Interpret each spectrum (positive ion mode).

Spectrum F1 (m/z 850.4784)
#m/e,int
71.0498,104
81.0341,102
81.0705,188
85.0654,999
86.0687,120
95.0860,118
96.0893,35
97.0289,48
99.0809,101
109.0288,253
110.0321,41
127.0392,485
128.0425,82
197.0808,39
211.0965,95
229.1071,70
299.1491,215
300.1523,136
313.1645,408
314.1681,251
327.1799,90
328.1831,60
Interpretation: C41H72NO17+; most likely C41H68O17 as [M+NH4]+. No structure assigned. RT 819 s.
Candidates for C41H68O17 [M+NH4]+, with the chance of each: CC(C)CC(=O)OCC1OC(OC2(COC(=O)CC(C)C)OC(OC(=O)CC(C)C)C(OC(=O)CC(C)C)C2OC(=O)CC(C)C)C(OC(=O)CC(C)C)C(O)C1O 0.08 | CC(C)CC(=O)OCC1(OC2OC(CO)C(OC(=O)CC(C)C)C(O)C2OC(=O)CC(C)C)OC(OC(=O)CC(C)C)C(OC(=O)CC(C)C)C1OC(=O)CC(C)C 0.04 | CC(C)CC(=O)OCC1(OC2OC(CO)C(O)C(OC(=O)CC(C)C)C2OC(=O)CC(C)C)OC(OC(=O)CC(C)C)C(OC(=O)CC(C)C)C1OC(=O)CC(C)C 0.03 | something else 0.85
Annotated peaks: 71.0498 C4H7O+ | 81.0341 C5H5O+ | 81.0705 C6H9+ | 85.0654 C5H9O+ | 95.0860 C7H11+ | 97.0289 C5H5O2+ | 99.0809 C6H11O+ | 109.0288 C6H5O2+ | 127.0392 C6H7O3+ | 211.0965 C11H15O4+ | 229.1071 C11H17O5+ | 299.1491 C15H23O6+ | 300.1523 C22H20O+• | 313.1645 C16H25O6+ | 327.1799 C17H27O6+

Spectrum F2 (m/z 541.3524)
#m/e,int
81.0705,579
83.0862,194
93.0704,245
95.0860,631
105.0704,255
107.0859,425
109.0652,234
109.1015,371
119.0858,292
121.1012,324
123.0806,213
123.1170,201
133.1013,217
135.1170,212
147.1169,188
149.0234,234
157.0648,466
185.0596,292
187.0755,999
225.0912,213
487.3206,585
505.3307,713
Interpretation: Composition C33H49O6+; not identified further. RT 822 s.
Annotated peaks: 81.0705 C6H9+ | 83.0862 C6H11+ | 93.0704 C7H9+ | 95.0860 C7H11+ | 105.0704 C8H9+ | 107.0859 C8H11+ | 109.0652 C7H9O+ | 109.1015 C8H13+ | 119.0858 C9H11+ | 121.1012 C9H13+ | 123.0806 C8H11O+ | 123.1170 C9H15+ | 133.1013 C10H13+ | 135.1170 C10H15+ | 147.1169 C11H15+ | 149.0234 C8H5O3+ | 157.0648 C11H9O+ | 185.0596 C12H9O2+ | 187.0755 C12H11O2+ | 225.0912 C15H13O2+ | 487.3206 C33H43O3+ loss of 3 H2O | 505.3307 C33H45O4+ loss of 2 H2O

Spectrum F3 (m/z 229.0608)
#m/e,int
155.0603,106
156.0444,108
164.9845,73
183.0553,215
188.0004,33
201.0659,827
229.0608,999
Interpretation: C12H9N2O3+; most likely C12H8N2O3 as [M+H]+. No structure assigned. RT 829 s.
Candidates for C12H8N2O3 [M+H]+, with the chance of each: 1-hydroxy-9H-pyrido[3,4-b]indole-3-carboxylic acid, O=C(O)c1cc2c([nH]c3ccccc32)c(O)n1 0.15 | 4-oxo-1,5-dihydropyrido[3,2-b]indole-2-carboxylic acid, O=C(O)c1cc(=O)c2[nH]c3ccccc3c2[nH]1 0.03 | something else 0.82
Annotated peaks: 155.0603 C10H7N2+ loss of C2H2O3 | 156.0444 C10H6NO+ loss of C2H3NO2 | 183.0553 C11H7N2O+ loss of CH2O2 | 201.0659 C11H9N2O2+ loss of CO | 229.0608 C12H9N2O3+ (precursor)

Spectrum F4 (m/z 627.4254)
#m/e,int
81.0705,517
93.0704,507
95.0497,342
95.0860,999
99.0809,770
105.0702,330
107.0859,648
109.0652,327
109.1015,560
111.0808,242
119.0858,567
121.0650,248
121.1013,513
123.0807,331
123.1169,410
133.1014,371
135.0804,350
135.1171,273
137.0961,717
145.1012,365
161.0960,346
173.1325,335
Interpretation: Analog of carbenoxolone (CC1(C(=O)O)CCC2(C)CCC3(C)C(=CC(=O)C4C5(C)CCC(OC(=O)CCC(=O)O)C(C)(C)C5CCC43C)C2C1); mass difference +56.0626, +C4H8. So [M+H]+ of C38H58O7. The link is tentative. RT 831 s.
Annotated peaks: 81.0705 C6H9+ | 93.0704 C7H9+ | 95.0497 C6H7O+ | 95.0860 C7H11+ | 105.0702 C8H9+ | 107.0859 C8H11+ | 109.0652 C7H9O+ | 109.1015 C8H13+ | 111.0808 C7H11O+ | 119.0858 C9H11+ | 121.0650 C8H9O+ | 121.1013 C9H13+ | 123.0807 C8H11O+ | 123.1169 C9H15+ | 133.1014 C10H13+ | 135.0804 C9H11O+ | 135.1171 C10H15+ | 145.1012 C11H13+ | 161.0960 C11H13O+ | 173.1325 C13H17+

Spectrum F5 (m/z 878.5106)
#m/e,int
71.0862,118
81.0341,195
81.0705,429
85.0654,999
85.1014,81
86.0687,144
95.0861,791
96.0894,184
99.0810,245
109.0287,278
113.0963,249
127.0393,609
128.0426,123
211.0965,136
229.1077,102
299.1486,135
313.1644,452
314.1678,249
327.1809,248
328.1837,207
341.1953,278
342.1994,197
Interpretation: C43H76NO17+; most likely C43H72O17 as [M+NH4]+. No structure assigned. RT 842 s.
Annotated peaks: 71.0862 C5H11+ | 81.0341 C5H5O+ | 81.0705 C6H9+ | 85.0654 C5H9O+ | 85.1014 C6H13+ | 95.0861 C7H11+ | 99.0810 C6H11O+ | 109.0287 C6H5O2+ | 113.0963 C7H13O+ | 127.0393 C6H7O3+ | 211.0965 C11H15O4+ | 229.1077 C11H17O5+ | 299.1486 C15H23O6+ | 313.1644 C16H25O6+ | 314.1678 C23H22O+• | 327.1809 C17H27O6+

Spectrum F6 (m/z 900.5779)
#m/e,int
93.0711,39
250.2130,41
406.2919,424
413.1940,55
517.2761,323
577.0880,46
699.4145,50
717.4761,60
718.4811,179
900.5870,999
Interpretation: Unknown. RT 850 s.

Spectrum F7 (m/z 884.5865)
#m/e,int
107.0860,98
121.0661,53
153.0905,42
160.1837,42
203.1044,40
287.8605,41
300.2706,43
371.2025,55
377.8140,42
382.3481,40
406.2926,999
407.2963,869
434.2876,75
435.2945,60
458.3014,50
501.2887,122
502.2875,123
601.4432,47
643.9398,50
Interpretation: Unassigned. RT 858 s.

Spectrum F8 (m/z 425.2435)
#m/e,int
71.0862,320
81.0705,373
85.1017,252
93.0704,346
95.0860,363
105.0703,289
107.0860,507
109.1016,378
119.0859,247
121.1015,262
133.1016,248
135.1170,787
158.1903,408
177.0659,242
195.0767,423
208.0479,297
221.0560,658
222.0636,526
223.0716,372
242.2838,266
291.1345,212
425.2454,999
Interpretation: Formula only (level 4): C25H32N2O4, [M+H]+. RT 868 s.
Annotated peaks: 71.0862 C5H11+ | 81.0705 C6H9+ | 85.1017 C6H13+ | 93.0704 C7H9+ | 95.0860 C7H11+ | 105.0703 C8H9+ | 107.0860 C8H11+ | 109.1016 C8H13+ | 119.0859 C9H11+ | 121.1015 C9H13+ | 133.1016 C10H13+ | 135.1170 C10H15+ | 158.1903 C10H24N+ | 177.0659 C9H9N2O2+ | 195.0767 C9H11N2O3+ | 208.0479 C9H8N2O4+• | 221.0560 C10H9N2O4+ | 222.0636 C10H10N2O4+• | 223.0716 C10H11N2O4+ | 291.1345 C15H19N2O4+ | 425.2454 C25H33N2O4+ (precursor)

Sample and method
Organism: Streptomyces scabies
Instrument: Q Exactive
Study design: Streptomyces species, including clavulanic acid producers, were grown on solid media and extracted with methanol (M) or PBS. Extracts were compared by untargeted LC-MS/MS to link metabolites to biosynthetic gene clusters. Runs include overexpression and knockout strains versus wild type, several media, environmental samples, media controls and blanks.
Medium: MYM
Genotype: wild type
Extract: methanol
Study: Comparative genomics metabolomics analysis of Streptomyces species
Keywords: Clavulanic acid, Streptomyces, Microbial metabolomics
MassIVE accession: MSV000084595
